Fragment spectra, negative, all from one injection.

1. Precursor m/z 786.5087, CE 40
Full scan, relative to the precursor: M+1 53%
59.012 [686] 78.957 [2742] 105.993 [346] 140.011 [1139] [C6H4O4-•] 174.134 [331] 196.038 [439] [C5H11NO5P-] 229.196 [447] [C17H25-] 279.233 [6543] [C18H31O2-] 281.253 [384] 283.243 [3208] [C21H31-] 327.234 [10000] 441.506 [448] 476.279 [1132] [C30H38NO4-] 786.511 [2959] [C45H73NO8P- (precursor)]
[M-H]- of PE 18:2_22:6, C45H74NO8P (rule-based lipid annotation). Chain lengths come from the fragments; sn-positions and double-bond positions are open. RT = 383 s

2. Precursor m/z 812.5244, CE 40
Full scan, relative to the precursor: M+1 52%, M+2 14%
78.957 [3694] 259.307 [1099] 283.243 [4265] [C21H31-] 305.250 [5503] 327.234 [10000] [C22H31O2-] 409.008 [1058] 455.947 [1122] 502.299 [1371] 523.180 [1148] 552.273 [1058] [C28H43NO8P-] 812.531 [3064] [C47H75NO8P- (precursor)]
C47H75NO8P-; most likely C47H76NO8P as [M-H]-. No structure assigned. Class: Glycerophospholipids. Estimated probability 0.98. RT = 383 s

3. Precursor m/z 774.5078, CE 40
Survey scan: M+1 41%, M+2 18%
59.012 [1245] 60.979 [684] 78.958 [4312] 140.011 [1344] [C2H7NO4P-] 196.037 [735] [C5H11NO5P-] 267.233 [8550] [C17H31O2-] 279.234 [682] 281.249 [2917] [C18H33O2-] 282.254 [1680] 283.243 [3440] [C21H31-] 327.233 [10000] [C22H31O2-] 439.138 [753] 464.281 [1344] [C29H38NO4-] 553.259 [769]
phosphatidylethanolamine; PE 17:1_22:6; C44H74NO8P; [M-H]-. RT = 386 s

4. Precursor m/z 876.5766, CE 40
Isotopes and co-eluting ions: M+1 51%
78.958 [3103] 152.995 [290] 168.042 [740] [C4H11NO4P-] 224.069 [451] [C7H15NO5P-] 229.197 [337] 279.232 [846] [C18H31O2-] 281.248 [9478] [C18H33O2-] 283.243 [2032] [C21H31-] 327.234 [8818] [C22H31O2-] 329.249 [1124] [C22H33O2-] 488.318 [271] 506.326 [1223] [C32H44NO4-] 816.556 [10000] [C47H79NO8P-]
Fragments are those of a phosphatidylcholine. Mass fits PC 18:1_22:6, C48H82NO8P, as [M+HCOO]-. Double-bond positions are not determined. RT = 392 s

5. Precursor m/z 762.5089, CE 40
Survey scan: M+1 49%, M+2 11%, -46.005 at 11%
59.012 [1927] 78.957 [7217] 140.010 [2327] 142.860 [1860] 239.201 [7075] [C15H27O2-] 253.218 [8491] [C16H29O2-] 255.234 [7324] 279.231 [6533] 281.249 [4348] [C18H33O2-] 301.217 [6377] [C20H29O2-] 303.233 [10000] [C20H31O2-] 327.234 [6431] [C22H31O2-] 329.250 [8960] 762.507 [5801] [C43H73NO8P- (precursor)]
The ion is C43H73NO8P-. Class: Glycerophospholipids. Estimated probability 0.96. RT = 395 s

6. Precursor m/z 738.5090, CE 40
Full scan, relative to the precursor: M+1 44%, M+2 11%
78.957 [961] 140.011 [394] 196.037 [219] 277.218 [1227] [C18H29O2-] 279.233 [10000] [C18H31O2-] 281.248 [1078] [C18H33O2-] 476.277 [315] 738.510 [1816] [C41H73NO8P- (precursor)]
Head-group and chain ions give phosphatidylethanolamine: PE 18:2_18:2, C41H74NO8P, [M-H]-. RT = 398 s

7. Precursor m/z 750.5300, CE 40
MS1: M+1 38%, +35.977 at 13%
78.958 [2759] 142.044 [407] 159.944 [458] 168.043 [554] [C4H11NO4P-] 180.792 [425] 227.202 [10000] [C14H27O2-] 255.233 [9082] [C16H31O2-] 267.234 [2152] 303.232 [4355] [C20H31O2-] 464.275 [532] 690.509 [6519] [C37H73NO8P-]
Fragments are those of a phosphatidylcholine. Mass fits PC 14:0_16:0, C38H76NO8P, as [M+HCOO]-. RT = 404 s

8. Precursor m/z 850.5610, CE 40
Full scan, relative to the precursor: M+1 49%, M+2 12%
59.012 [400] 78.957 [2485] 152.995 [216] 168.042 [644] 224.070 [505] [C7H15NO5P-] 229.196 [342] 255.233 [8530] [C16H31O2-] 283.243 [2476] [C21H31-] 327.233 [10000] [C22H31O2-] 480.310 [1481] 790.541 [9800]
Level 3: PC 16:0_22:6 | C46H80NO8P | [M+HCOO]-. RT = 409 s

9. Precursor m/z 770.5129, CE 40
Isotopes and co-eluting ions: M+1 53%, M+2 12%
59.012 [1040] 78.957 [5176] 91.894 [942] 281.228 [1356] [C21H29-] 283.243 [3191] [C21H31-] 313.873 [1095] 327.233 [10000] [C22H31O2-] 460.287 [2385] [C30H38NO3-] 488.431 [1201] 653.860 [1223] 770.519 [3293] [C45H73NO7P- (precursor)]
C45H73NO7P-; most likely C45H74NO7P as [M-H]-. No structure assigned. Class: Glycerophospholipids. Estimated probability 0.96. RT = 413 s

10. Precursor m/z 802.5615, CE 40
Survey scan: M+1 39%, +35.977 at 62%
77.928 [1066] 78.957 [2010] 141.818 [972] 183.832 [1077] 253.218 [5063] 255.234 [4414] 279.232 [6377] [C18H31O2-] 281.248 [9863] [C18H33O2-] 312.303 [1177] 742.540 [10000] [C41H77NO8P-]
Level 3: PC 34:2 | C42H80NO8P | [M+HCOO]-. RT = 414 s

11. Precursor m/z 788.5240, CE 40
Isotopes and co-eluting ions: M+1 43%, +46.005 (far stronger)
59.012 [1002] 78.958 [2395] 96.962 [503] 105.068 [412] 140.010 [689] 196.037 [626] [C5H11NO5P-] 279.233 [6060] [C18H31O2-] 285.259 [1671] [C21H33-] 299.238 [470] [C21H31O-] 329.249 [10000] [C22H33O2-] 476.276 [1036] 543.213 [460] 607.628 [500] 788.528 [1891] [C45H75NO8P- (precursor)]
PE 18:2_22:5, C45H76NO8P, [M-H]-; phosphatidylethanolamine by its class-specific fragments. RT = 415 s

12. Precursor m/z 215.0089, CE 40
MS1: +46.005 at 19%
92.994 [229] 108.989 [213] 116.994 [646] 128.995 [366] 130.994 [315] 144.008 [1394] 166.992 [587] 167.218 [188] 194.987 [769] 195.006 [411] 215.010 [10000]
No annotation. RT = 416 s

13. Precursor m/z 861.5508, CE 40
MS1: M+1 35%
78.043 [634] 78.957 [8330] 96.968 [997] 97.930 [713] 152.995 [1891] 194.900 [838] 241.013 [1854] 281.249 [5693] [C18H33O2-] 309.278 [1200] 415.260 [775] [C22H40O5P-] 417.241 [699] [C21H38O6P-] 445.271 [767] 774.516 [825] 861.556 [10000] [C45H82O13P- (precursor)]
phosphatidylinositol; PI 18:1_18:1; C45H83O13P; [M-H]-. RT = 418 s

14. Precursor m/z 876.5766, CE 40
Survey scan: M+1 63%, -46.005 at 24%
78.957 [3772] 168.042 [902] 248.223 [551] [C13H30NO3-] 281.249 [8203] [C18H33O2-] 283.243 [2764] [C21H31-] 287.866 [644] 287.898 [809] 307.893 [591] 327.233 [10000] [C22H31O2-] 506.325 [1283] [C25H49NO7P-] 816.559 [9580] 848.360 [755]
phosphatidylcholine; PC 18:1_22:6; C48H82NO8P; [M+HCOO]-. RT = 422 s

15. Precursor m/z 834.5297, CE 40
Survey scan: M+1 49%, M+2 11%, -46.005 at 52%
78.957 [8311] 96.968 [764] 152.995 [6006] [C3H6O5P-] 283.264 [10000] [C18H35O2-] 327.234 [761] [C22H31O2-] 419.258 [5405] [C28H35O3-] 437.268 [1779] 463.226 [739] [C25H36O6P-] 747.499 [5210] 834.534 [929] [C46H77NO10P- (precursor)]
PS 18:0_22:6, C46H78NO10P, [M-H]-; phosphatidylserine by its class-specific fragments. Double-bond positions are not determined. RT = 423 s

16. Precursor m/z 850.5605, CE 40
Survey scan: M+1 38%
59.012 [673] 78.958 [3328] 152.995 [687] [C3H6O5P-] 168.042 [656] [C4H11NO4P-] 224.071 [710] [C14H10NO2-] 229.195 [546] 255.233 [8760] [C16H31O2-] 283.243 [1904] [C21H31-] 327.233 [10000] [C22H31O2-] 409.322 [495] 452.962 [496] 480.310 [1743] [C23H47NO7P-] 492.569 [563] 790.542 [8594]
phosphatidylcholine; PC 16:0_22:6; C46H80NO8P; [M+HCOO]-. Double-bond positions are not determined. RT = 424 s

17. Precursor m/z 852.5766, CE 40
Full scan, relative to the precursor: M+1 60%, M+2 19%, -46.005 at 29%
78.957 [2201] 168.042 [409] [C4H11NO4P-] 224.068 [320] 226.020 [261] 255.233 [2192] [C16H31O2-] 259.245 [257] 281.248 [4858] [C18H33O2-] 303.233 [7866] [C20H31O2-] 329.249 [3289] [C22H33O2-] 418.233 [322] 480.309 [418] [C23H47NO7P-] 488.311 [274] 506.321 [429] 792.557 [10000]
PC 38:5, C46H82NO8P, [M+HCOO]-; phosphatidylcholine by its class-specific fragments. Sum composition; the individual chains are not resolved. RT = 439 s

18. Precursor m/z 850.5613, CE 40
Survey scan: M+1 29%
78.958 [4404] 93.885 [870] 209.876 [790] 255.233 [6577] [C16H31O2-] 283.243 [1835] [C21H31-] 286.249 [903] 302.174 [947] [C11H29NO6P-] 327.233 [8730] [C22H31O2-] 421.100 [865] 479.789 [1027] 480.309 [1487] [C23H47NO7P-] 790.539 [10000] [C45H77NO8P-]
[M+HCOO]- of PC 16:0_22:6, C46H80NO8P (rule-based lipid annotation). RT = 440 s

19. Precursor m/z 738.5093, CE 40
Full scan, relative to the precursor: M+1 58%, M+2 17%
78.957 [1372] 136.000 [328] 140.010 [917] 255.233 [5166] [C16H31O2-] 279.233 [781] [C18H31O2-] 303.233 [10000] [C20H31O2-] 452.279 [666] [C21H43NO7P-] 501.437 [372] 522.730 [383] 738.515 [1741] [C41H73NO8P- (precursor)]
phosphatidylethanolamine; PE 16:0_20:4; C41H74NO8P; [M-H]-. RT = 444 s

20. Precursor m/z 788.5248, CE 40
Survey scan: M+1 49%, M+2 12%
59.012 [616] 78.957 [2852] 122.000 [234] 140.011 [1191] [C6H4O4-•] 196.038 [545] [C5H11NO5P-] 229.197 [420] [C17H25-] 281.249 [8384] [C18H33O2-] 283.243 [3027] [C21H31-] 327.233 [10000] [C22H31O2-] 460.283 [269] 478.294 [1512] [C23H45NO7P-] 788.527 [3088] [C45H75NO8P- (precursor)]
PE 18:1_22:6, C45H76NO8P, [M-H]-; phosphatidylethanolamine by its class-specific fragments. RT = 446 s

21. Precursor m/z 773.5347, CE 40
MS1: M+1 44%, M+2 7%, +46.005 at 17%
78.957 [1521] 152.995 [1005] 281.248 [10000] [C18H33O2-] 288.999 [389] 292.011 [326] 307.858 [354] 326.866 [358] 773.535 [4783] [C42H78O10P- (precursor)]
Fragments are those of a phosphatidylglycerol (or its isomer BMP). Mass fits PG 18:1_18:1, C42H79O10P, as [M-H]-. RT = 446 s

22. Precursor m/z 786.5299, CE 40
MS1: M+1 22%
63.991 [630] 78.957 [9141] 96.968 [1041] 152.995 [5396] [C3H6O5P-] 279.232 [3364] [C18H31O2-] 281.248 [1814] [C18H33O2-] 283.264 [10000] [C18H35O2-] 415.227 [1108] [C28H31O3-] 419.258 [4614] [C28H35O3-] 432.725 [704] 437.266 [1166] [C21H42O7P-] 699.501 [7451] 786.535 [1610] [C42H77NO10P- (precursor)]
C42H77NO10P-; most likely C42H78NO10P as [M-H]-. No structure assigned. Class: Glycerophospholipids. Estimated probability 0.99. RT = 451 s

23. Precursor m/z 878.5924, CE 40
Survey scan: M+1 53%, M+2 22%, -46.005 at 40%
78.958 [4160] 115.919 [1450] 146.191 [1168] 201.247 [1047] 281.249 [2722] [C18H33O2-] 303.233 [9756] [C20H31O2-] 307.264 [5952] [C20H35O2-] 324.925 [1099] 329.248 [2097] [C22H33O2-] 330.953 [1274] 338.767 [1092] 434.843 [1168] 766.973 [1504] 818.574 [10000]
Level 3: PC 40:6 | C48H84NO8P | [M+HCOO]-. Only the total of carbons and double bonds is known. RT = 453 s

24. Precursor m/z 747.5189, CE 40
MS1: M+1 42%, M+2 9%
78.957 [2123] 152.995 [1523] [C3H6O5P-] 171.005 [346] 255.233 [3696] [C16H31O2-] 281.248 [10000] [C18H33O2-] 327.233 [337] 328.237 [267] 391.228 [364] 483.270 [258] 747.520 [6704] [C40H76O10P- (precursor)]
Head-group and chain ions give phosphatidylglycerol (or its isomer BMP): PG 16:0_18:1, C40H77O10P, [M-H]-. RT = 454 s

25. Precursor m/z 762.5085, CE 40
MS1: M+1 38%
59.012 [706] 78.957 [8169] 96.968 [424] 107.999 [427] 140.010 [1207] 168.042 [1121] [C4H11NO4P-] 255.233 [8403] [C16H31O2-] 283.243 [3286] [C21H31-] 327.234 [10000] [C22H31O2-] 452.279 [1274] [C21H43NO7P-] 702.564 [4275] 762.511 [3091] [C43H73NO8P- (precursor)]
Head-group and chain ions give phosphatidylethanolamine: PE 16:0_22:6, C43H74NO8P, [M-H]-. RT = 454 s

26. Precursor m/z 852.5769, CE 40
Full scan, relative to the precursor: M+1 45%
78.957 [2554] 110.896 [446] 145.162 [434] 224.068 [570] 253.752 [454] 255.233 [2959] [C16H31O2-] 281.249 [4653] [C18H33O2-] 303.233 [9463] [C20H31O2-] 328.238 [572] 329.249 [2732] [C22H33O2-] 506.325 [1323] [C25H49NO7P-] 792.557 [10000]
PC 38:5, C46H82NO8P, [M+HCOO]-; phosphatidylcholine by its class-specific fragments. RT = 454 s

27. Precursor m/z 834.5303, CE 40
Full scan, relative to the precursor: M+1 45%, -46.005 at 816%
78.957 [10000] 96.968 [1099] 152.995 [5728] 275.939 [359] 283.265 [9746] 327.233 [7017] [C22H31O2-] 419.258 [5493] [C28H35O3-] 437.267 [2012] [C21H42O7P-] 463.222 [871] 464.313 [1771] [C23H47NO6P-] 747.498 [5664] 774.547 [6963] 832.930 [468] 834.535 [1169] [C46H77NO10P- (precursor)]
Fragments are those of a phosphatidylserine. Mass fits PS 18:0_22:6, C46H78NO10P, as [M-H]-. RT = 455 s

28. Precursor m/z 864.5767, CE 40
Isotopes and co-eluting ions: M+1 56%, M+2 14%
78.957 [9126] 99.925 [2030] 115.919 [1631] 141.959 [1031] 179.891 [2020] 196.894 [3572] 255.234 [1025] 269.249 [6963] [C17H33O2-] 283.243 [2441] [C21H31-] 327.234 [9414] [C22H31O2-] 494.326 [1449] 804.407 [1952] 804.553 [10000] [C46H79NO8P-] 846.443 [1461]
[M+HCOO]- of PC 17:0_22:6, C47H82NO8P (rule-based lipid annotation). RT = 460 s

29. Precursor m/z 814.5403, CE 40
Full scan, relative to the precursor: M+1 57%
78.957 [3145] 108.002 [1083] 120.947 [955] 140.010 [1203] 283.243 [3086] [C21H31-] 307.264 [7026] [C20H35O2-] 323.364 [1096] 327.233 [10000] [C22H31O2-] 381.107 [1117] 497.487 [1110] 504.310 [2443] 814.547 [3237] [C47H77NO8P- (precursor)]
Fragments are those of a phosphatidylethanolamine. Mass fits PE 20:2_22:6, C47H78NO8P, as [M-H]-. RT = 461 s

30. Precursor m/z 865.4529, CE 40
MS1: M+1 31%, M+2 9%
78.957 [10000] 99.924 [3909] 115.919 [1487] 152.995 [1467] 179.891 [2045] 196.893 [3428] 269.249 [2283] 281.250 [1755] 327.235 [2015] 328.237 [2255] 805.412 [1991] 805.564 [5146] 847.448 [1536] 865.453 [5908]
No confident match or formula. RT = 462 s

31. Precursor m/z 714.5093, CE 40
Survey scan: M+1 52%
78.957 [1406] 92.875 [244] 103.140 [241] 140.010 [730] 142.886 [226] 253.217 [1199] [C16H29O2-] 255.233 [7012] [C16H31O2-] 279.233 [10000] [C18H31O2-] 281.249 [1066] [C18H33O2-] 452.276 [377] 714.510 [2905] [C39H73NO8P- (precursor)]
Fragments are those of a phosphatidylethanolamine. Mass fits PE 16:0_18:2, C39H74NO8P, as [M-H]-. RT = 464 s

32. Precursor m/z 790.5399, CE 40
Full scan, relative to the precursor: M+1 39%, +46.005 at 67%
78.957 [4497] 140.010 [1147] [C6H4O4-•] 196.037 [925] [C5H11NO5P-] 241.218 [2900] [C15H29O2-] 255.233 [3042] [C16H31O2-] 267.234 [1827] 279.233 [3269] [C18H31O2-] 281.248 [10000] [C18H33O2-] 327.235 [1052] 328.236 [1407] 329.248 [6353] [C22H33O2-] 331.264 [7729] [C22H35O2-] 730.545 [3494] 790.536 [5181] [C45H77NO8P- (precursor)]
[M-H]- of PE 40:6, C45H78NO8P (rule-based lipid annotation). RT = 464 s

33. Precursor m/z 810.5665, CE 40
78.958 [7285] 152.994 [3918] 224.073 [405] 239.237 [428] [C16H31O-] 259.243 [497] [C19H31-] 283.264 [5142] [C18H35O2-] 303.233 [10000] [C20H31O2-] 419.259 [2627] [C28H35O3-] 437.268 [1032] [C28H37O4-] 439.225 [477] [C23H36O6P-] 464.315 [930] [C23H47NO6P-] 606.576 [467] 723.499 [3767] [C44H70NO5P-•] 750.546 [6060]
C45H81NO9P-; most likely C44H80NO7P as [M+HCOO]-. No structure assigned. Class: Glycerophospholipids. Estimated probability 0.95. RT = 466 s

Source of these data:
Sample origin: Mus musculus
Acquired on: Thermo Q Exactive Plus Orbitrap
Treatment: transverse aortic constriction
Method: negative ion mode, reversed phase C18
Time: 2 weeks post-surgery
Material: heart
Genotype: Fgf21 floxed control (wild type)
Sample metadata: sample source: Heart
Project: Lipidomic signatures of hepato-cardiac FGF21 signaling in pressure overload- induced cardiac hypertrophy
